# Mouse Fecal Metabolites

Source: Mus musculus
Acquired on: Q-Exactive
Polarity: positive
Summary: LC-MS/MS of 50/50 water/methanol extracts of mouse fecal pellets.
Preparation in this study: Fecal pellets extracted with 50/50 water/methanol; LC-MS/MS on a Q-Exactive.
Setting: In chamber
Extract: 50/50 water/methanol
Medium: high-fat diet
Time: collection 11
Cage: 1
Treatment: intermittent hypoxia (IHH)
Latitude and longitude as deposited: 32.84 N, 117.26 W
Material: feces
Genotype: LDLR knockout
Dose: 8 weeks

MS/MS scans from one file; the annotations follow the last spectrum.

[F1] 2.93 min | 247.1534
Masse 67.0545 Int. 4 (C5H7+), Masse 81.0700 Int. 16 (C6H9+), Masse 91.0542 Int. 8 (C7H7+), Masse 97.0648 Int. 4 (C6H9O+), Masse 105.0699 Int. 11 (C8H9+)
Masse 107.0855 Int. 6 (C8H11+), Masse 119.0856 Int. 11 (C9H11+), Masse 121.1012 Int. 9 (C9H13+), Masse 123.1169 Int. 13 (C9H15+), Masse 124.0871 Int. 12
Masse 147.1169 Int. 74 (C11H15+), Masse 148.1203 Int. 11, Masse 157.1011 Int. 14 (C12H13+ (H10O5 lost)), Masse 165.1274 Int. 33 (C11H17O+ (CH6O4 lost)), Masse 166.1307 Int. 5
Masse 175.1118 Int. 19 (C12H15O+ (H8O4 lost)), Masse 193.1224 Int. 14 (C12H17O2+ (3 H2O lost)), Masse 211.1325 Int. 8 (C12H19O3+ (2 H2O lost)), Masse 229.1433 Int. 100 (C12H21O4+ (H2O lost)), Masse 230.1466 Int. 18
[F2] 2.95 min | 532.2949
Masse 70.0654 Int. 12 (C4H8N+), Masse 72.0810 Int. 9 (C4H10N+), Masse 81.0708 Int. 5 (C6H9+), Masse 86.0965 Int. 16 (C5H12N+), Masse 95.0855 Int. 11 (C7H11+)
Masse 107.0855 Int. 6 (C8H11+), Masse 126.0221 Int. 100 (C2H8NO3S+), Masse 128.0183 Int. 5 (CH6NO6+), Masse 145.1015 Int. 5 (C11H13+), Masse 157.1011 Int. 7 (C12H13+)
Masse 159.0916 Int. 14, Masse 159.1189 Int. 7, Masse 183.1197 Int. 5 (C11H19S+), Masse 185.1327 Int. 5 (C14H17+), Masse 196.0279 Int. 9 (C5H10NO5S+)
Masse 199.1486 Int. 6 (C15H19+), Masse 208.0639 Int. 39 (C7H14NO4S+), Masse 209.1328 Int. 6 (C16H17+), Masse 211.1480 Int. 14 (C16H19+), Masse 225.1640 Int. 5 (C17H21+)
Masse 241.1589 Int. 5 (C17H21O+), Masse 253.1588 Int. 8 (C18H21O+), Masse 293.2304 Int. 8, Masse 307.2416 Int. 5 (C23H31+), Masse 317.2260 Int. 10 (C24H29+)
Masse 335.2364 Int. 53 (C24H31O+), Masse 336.2395 Int. 14, Masse 353.2476 Int. 27 (C24H33O2+), Masse 354.2506 Int. 9, Masse 447.3457 Int. 5
Masse 460.2513 Int. 16 (C26H38NO4S+ (H8O4 lost)), Masse 461.2565 Int. 6, Masse 478.2625 Int. 25 (C26H40NO5S+ (3 H2O lost)), Masse 479.2657 Int. 8, Masse 496.2723 Int. 13 (C26H42NO6S+ (2 H2O lost))
Masse 514.2830 Int. 6 (C26H44NO7S+ (H2O lost))
[F3] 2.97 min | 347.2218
Masse 81.0700 Int. 25 (C6H9+), Masse 93.0699 Int. 17 (C7H9+), Masse 95.0855 Int. 20 (C7H11+), Masse 105.0699 Int. 25 (C8H9+), Masse 107.0855 Int. 30 (C8H11+)
Masse 109.1012 Int. 14 (C8H13+), Masse 119.0857 Int. 19 (C9H11+), Masse 121.1013 Int. 18 (C9H13+), Masse 131.0857 Int. 21 (C10H11+), Masse 133.1013 Int. 21 (C10H13+)
Masse 143.0856 Int. 13 (C11H11+), Masse 145.1013 Int. 37 (C11H13+), Masse 147.1170 Int. 26 (C11H15+), Masse 151.0754 Int. 13, Masse 157.1012 Int. 19 (C12H13+)
Masse 159.1168 Int. 54 (C12H15+), Masse 161.1324 Int. 26 (C12H17+), Masse 171.1167 Int. 19 (C13H15+), Masse 173.1325 Int. 21 (C13H17+), Masse 185.1327 Int. 12 (C14H17+)
Masse 203.1069 Int. 44 (C13H15O2+), Masse 209.1328 Int. 14, Masse 217.1223 Int. 15 (C14H17O2+), Masse 251.1790 Int. 22 (C19H23+ (C2H8O4 lost)), Masse 253.1946 Int. 15
Masse 265.1630 Int. 13, Masse 265.1987 Int. 29, Masse 283.1732 Int. 38, Masse 283.2090 Int. 17, Masse 285.1840 Int. 12
Masse 293.1886 Int. 15 (C21H25O+ (3 H2O lost)), Masse 311.1992 Int. 78 (C21H27O2+ (2 H2O lost)), Masse 312.2029 Int. 23, Masse 329.1768 Int. 16, Masse 329.2103 Int. 100 (C21H29O3+ (H2O lost))
Masse 330.2136 Int. 28
[F4] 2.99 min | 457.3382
Masse 70.0654 Int. 6 (C4H8N+), Masse 72.0810 Int. 23 (C4H10N+), Masse 85.0397 Int. 4 (C3H5N2O+), Masse 86.0965 Int. 100 (C5H12N+), Masse 87.0998 Int. 5
Masse 132.1020 Int. 5 (C6H14NO2+), Masse 163.0389 Int. 7 (C9H7O3+), Masse 185.1651 Int. 43 (C10H21N2O+), Masse 186.1686 Int. 6, Masse 199.1808 Int. 7 (C11H23N2O+)
Masse 213.1599 Int. 34 (C11H21N2O2+), Masse 227.1752 Int. 4 (C12H23N2O2+), Masse 245.1856 Int. 31 (C12H25N2O3+), Masse 246.1891 Int. 5, Masse 326.2437 Int. 5 (C17H32N3O3+)
[F5] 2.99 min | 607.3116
Masse 70.0654 Int. 11 (C4H8N+), Masse 72.0811 Int. 5 (C4H10N+), Masse 86.0965 Int. 13 (C5H12N+), Masse 120.0809 Int. 5 (C8H10N+), Masse 209.1324 Int. 7 (C16H17+)
Masse 343.1651 Int. 100 (C19H23N2O4+), Masse 344.1699 Int. 35, Masse 464.2191 Int. 5, Masse 466.2336 Int. 4 (C26H32N3O5+), Masse 607.3116 Int. 12 (C33H43N4O7+ precursor)
[F6] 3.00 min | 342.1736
Masse 70.0653 Int. 15 (C4H8N+), Masse 81.0700 Int. 16 (C6H9+), Masse 86.0965 Int. 21 (C5H12N+), Masse 91.0550 Int. 9 (C7H7+), Masse 93.0699 Int. 14 (C7H9+)
Masse 95.0855 Int. 23 (C7H11+), Masse 105.0699 Int. 26 (C8H9+), Masse 107.0857 Int. 18 (C8H11+), Masse 109.1011 Int. 20 (C8H13+), Masse 119.0855 Int. 24 (C9H11+)
Masse 121.0661 Int. 9, Masse 121.1010 Int. 11 (C9H13+), Masse 126.0221 Int. 16 (C2H8NO3S+), Masse 131.0872 Int. 12, Masse 133.0655 Int. 15 (C9H9O+)
Masse 133.1013 Int. 37 (C10H13+), Masse 135.0824 Int. 9, Masse 137.0599 Int. 43 (C8H9O2+), Masse 145.1015 Int. 17 (C11H13+), Masse 147.0807 Int. 11 (C10H11O+)
Masse 147.1169 Int. 36 (C11H15+), Masse 151.1122 Int. 12 (C10H15O+), Masse 157.1012 Int. 61 (C12H13+), Masse 159.1190 Int. 9, Masse 161.0958 Int. 26 (C11H13O+)
Masse 163.0776 Int. 9 (C7H15O2S+), Masse 175.1119 Int. 30 (C12H15O+), Masse 179.0363 Int. 11, Masse 189.1639 Int. 48 (C14H21+), Masse 191.0703 Int. 17 (C11H11O3+)
Masse 199.1485 Int. 21 (C15H19+), Masse 205.0857 Int. 12 (C12H13O3+), Masse 217.1587 Int. 100 (C15H21O+), Masse 218.1620 Int. 25, Masse 219.1389 Int. 11 (C14H19O2+)
Masse 289.1840 Int. 9
[F7] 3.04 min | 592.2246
Masse 119.0856 Int. 6 (C9H11+), Masse 126.0220 Int. 23 (C2H8NO3S+), Masse 199.1482 Int. 4 (C15H19+), Masse 209.1325 Int. 100 (C16H17+), Masse 210.1359 Int. 18
Masse 227.1428 Int. 7 (C16H19O+), Masse 315.2101 Int. 8 (C24H27+), Masse 333.2206 Int. 24 (C24H29O+), Masse 334.2242 Int. 7, Masse 351.2316 Int. 20 (C24H31O2+)
Masse 352.2346 Int. 5, Masse 458.2361 Int. 5, Masse 476.2466 Int. 20, Masse 477.2499 Int. 7
[F8] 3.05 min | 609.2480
Masse 86.0964 Int. 8 (C5H12N+), Masse 119.0856 Int. 7 (C9H11+), Masse 126.0221 Int. 21 (C2H8NO3S+), Masse 199.1485 Int. 5 (C15H19+), Masse 209.1326 Int. 100
Masse 210.1358 Int. 19, Masse 227.1429 Int. 8 (C16H19O+), Masse 315.2103 Int. 10, Masse 333.2210 Int. 30, Masse 334.2241 Int. 10
Masse 343.1652 Int. 9, Masse 344.1710 Int. 11, Masse 351.2318 Int. 28, Masse 352.2353 Int. 8, Masse 458.2362 Int. 5
Masse 466.2322 Int. 5, Masse 476.2468 Int. 41, Masse 477.2502 Int. 15, Masse 478.2544 Int. 4, Masse 494.2574 Int. 25 (C23H44NO6S2+)
Masse 495.2607 Int. 8, Masse 512.2686 Int. 23 (C26H42NO7S+ (H3NO3S lost)), Masse 513.2709 Int. 9
[F9] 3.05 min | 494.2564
Masse 70.0660 Int. 4 (C4H8N+), Masse 86.0965 Int. 12 (C5H12N+), Masse 102.0549 Int. 6 (C4H8NO2+), Masse 119.0856 Int. 7 (C9H11+), Masse 120.0809 Int. 6 (C8H10N+)
Masse 126.0221 Int. 61 (C2H8NO3S+), Masse 155.0849 Int. 6 (C12H11+), Masse 157.1012 Int. 5 (C12H13+), Masse 159.0916 Int. 6, Masse 173.0948 Int. 8
Masse 183.1169 Int. 4 (C14H15+), Masse 197.1329 Int. 5 (C15H17+), Masse 199.1486 Int. 5 (C15H19+), Masse 208.0639 Int. 7 (C7H14NO4S+), Masse 209.1326 Int. 100 (C16H17+)
Masse 210.1360 Int. 20, Masse 227.1431 Int. 10 (C16H19O+), Masse 275.1788 Int. 4, Masse 315.2103 Int. 9 (C24H27+), Masse 333.2206 Int. 26 (C24H29O+)
Masse 334.2305 Int. 8, Masse 335.2374 Int. 5 (C24H31O+), Masse 351.2318 Int. 19 (C24H31O2+), Masse 352.2358 Int. 6, Masse 458.2364 Int. 4 (C26H36NO4S+ (2 H2O lost))
Masse 476.2469 Int. 14 (C26H38NO5S+ (H2O lost)), Masse 477.2598 Int. 5
[F10] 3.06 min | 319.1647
Masse 124.0758 Int. 5 (C7H10NO+), Masse 148.0757 Int. 91 (C9H10NO+), Masse 149.0790 Int. 10, Masse 166.0862 Int. 100 (C9H12NO2+), Masse 167.0897 Int. 12
Masse 194.0814 Int. 54 (C10H12NO3+), Masse 195.0847 Int. 7, Masse 231.1491 Int. 4 (C14H19N2O+ (C3H4O3 lost)), Masse 273.1591 Int. 26 (C16H21N2O2+ (CH2O2 lost)), Masse 274.1628 Int. 5
Masse 301.1535 Int. 14 (C17H21N2O3+ (H2O lost))
[F11] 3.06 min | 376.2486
Masse 70.0654 Int. 4 (C4H8N+), Masse 86.0964 Int. 19 (C5H12N+), Masse 95.0856 Int. 4 (C7H11+), Masse 107.0857 Int. 4 (C8H11+), Masse 109.1013 Int. 5 (C8H13+)
Masse 115.0755 Int. 7 (C6H11O2+), Masse 120.0807 Int. 7 (C8H10N+), Masse 126.0223 Int. 4, Masse 132.1019 Int. 4 (C6H14NO2+), Masse 135.1169 Int. 5 (C10H15+)
Masse 137.0598 Int. 4 (C8H9O2+), Masse 138.0916 Int. 7 (C8H12NO+), Masse 180.1380 Int. 4 (C11H18NO+), Masse 208.1333 Int. 100 (C12H18NO2+), Masse 209.0451 Int. 6
Masse 209.1367 Int. 14, Masse 330.2421 Int. 38 (C21H32NO2+ (CH2O2 lost)), Masse 331.2454 Int. 11, Masse 342.1707 Int. 5, Masse 358.2376 Int. 7 (C22H32NO3+ (H2O lost))
Masse 376.2484 Int. 98 (C22H34NO4+ precursor)
[F12] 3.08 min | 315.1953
Masse 81.0701 Int. 31 (C6H9+), Masse 93.0698 Int. 20 (C7H9+), Masse 95.0855 Int. 37 (C7H11+), Masse 105.0699 Int. 23 (C8H9+), Masse 107.0856 Int. 44 (C8H11+)
Masse 109.1013 Int. 39 (C8H13+), Masse 119.0857 Int. 22 (C9H11+), Masse 121.1012 Int. 31 (C9H13+), Masse 131.0858 Int. 55 (C10H11+), Masse 133.1013 Int. 33 (C10H13+)
Masse 145.1013 Int. 47 (C11H13+), Masse 147.0806 Int. 36 (C10H11O+), Masse 147.1169 Int. 30 (C11H15+), Masse 148.0756 Int. 71, Masse 149.0961 Int. 31 (C10H13O+)
Masse 157.1012 Int. 27 (C12H13+), Masse 159.1168 Int. 26 (C12H15+), Masse 166.0863 Int. 79, Masse 171.1169 Int. 26 (C13H15+), Masse 183.1171 Int. 21 (C14H15+)
Masse 187.1121 Int. 23 (C13H15O+), Masse 194.0816 Int. 78, Masse 195.1171 Int. 30 (C15H15+), Masse 197.1328 Int. 20 (C15H17+), Masse 209.1329 Int. 23 (C16H17+)
Masse 211.1483 Int. 21 (C16H19+), Masse 227.1433 Int. 26 (C16H19O+ (C4H8O2 lost)), Masse 251.1791 Int. 56 (C19H23+ (CH2O2 + H2O lost)), Masse 253.1943 Int. 46 (C19H25+ (CH2O3 lost)), Masse 269.1892 Int. 87 (C19H25O+ (CH2O2 lost))
Masse 270.1932 Int. 20, Masse 271.2056 Int. 35 (C19H27O+ (CO2 lost)), Masse 297.1888 Int. 33, Masse 299.1377 Int. 19, Masse 299.1995 Int. 60
Masse 315.1952 Int. 100 (C20H27O3+ precursor)

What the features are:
F1 (247.1534): Ion C12H23O5+, likely [M+H]+ of C12H22O5; structure open.
Ranked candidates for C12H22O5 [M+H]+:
  3-hydroxydodecanedioic acid, O=C(O)CCCCCCCCC(O)CC(=O)O (30%)
  6-hydroxydodecanedioic acid, O=C(O)CCCCCC(O)CCCCC(=O)O (8%)
  5-hydroxydodecanedioic acid, O=C(O)CCCCCCC(O)CCCC(=O)O (5%)
  something else (57%)
F2 (532.2949): Ion C26H46NO8S+, likely [M+H]+ of C26H45NO8S; structure open. Likely class: Steroids and steroid derivatives.
Ranked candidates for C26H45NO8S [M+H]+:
  CC(CCC(=O)NCCS(=O)(=O)O)C1CCC2(O)C3C(O)CC4CC(O)CC(O)C4(C)C3CCC12C (4%)
  CC(CCC(=O)NCCS(=O)(=O)O)C1CCC2C3C(O)C(O)C4CC(O)CCC4(C)C3CC(O)C12C (in silico) (3%)
  CC(CCC(=O)NCCS(=O)(=O)O)C1C(O)CC2C3C(O)C(O)C4CC(O)CCC4(C)C3CCC21C (in silico) (3%)
  something else (90%)
F3 (347.2218): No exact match. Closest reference: Digitoxigenin, CC12CCC(O)CC1CCC1C2CCC2(C)C(C3=CC(=O)OC3)CCC12O ([M+H]+ 375.2530), shifted by -28.0313 (-C2H4). Formula C21H30O4, [M+H]+. The link is tentative.
F4 (457.3382): Ion C23H45N4O5+, likely [M+H]+ of C23H44N4O5; structure open.
F5 (607.3116): Ion C33H43N4O7+, likely [M+H]+ of C33H42N4O7; structure open. Likely class: Tetrapyrroles and derivatives.
F6 (342.1736): Ion formula C17H28NO4S+; adduct and structure open.
F7 (592.2246): Ion formula C26H42NO10S2+; adduct and structure open. Likely class: Steroids and steroid derivatives.
F8 (609.2480): Ion C26H45N2O10S2+, likely [M+NH4]+ of C26H41NO10S2; structure open.
F9 (494.2564): Ion formula C26H40NO6S+; adduct and structure open. Likely class: Steroids and steroid derivatives.
F10 (319.1647): Ion C17H23N2O4+, likely [M+H]+ of C17H22N2O4; structure open.
F11 (376.2486): Ion C22H34NO4+, likely [M+H]+ of C22H33NO4; structure open.
Ranked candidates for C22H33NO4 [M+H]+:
  CC1(C(=O)O)CCCC2(C)C1CCC1(C)C3=C(CCC12)CN(CCO)C3=O (in silico) (12%)
  CC1(C(=O)O)CCCC2(C)C1CCC1(C)C3=C(CCC12)C(=O)N(CCO)C3 (in silico) (3%)
  something else (85%)
F12 (315.1953): Ion formula C20H27O3+; adduct and structure open.
Ranked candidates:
  CC(C)c1ccc2c(c1)C(OO)CC1C(C)(C(=O)O)CCCC21C as [M+H-H2O]+ (6%)
  12-Oxograndiflorenic acid, C=C1CC23CCC4C(C)(C(=O)O)CCCC4(C)C2=CC(=O)C1C3 as [M+H]+ (5%)
  Geopyxin B, C=C1C(=O)C23CC1CCC2C1(C)CCCC(C)(C(=O)O)C1CC3O as [M+H-H2O]+ (4%)
  something else (85%)
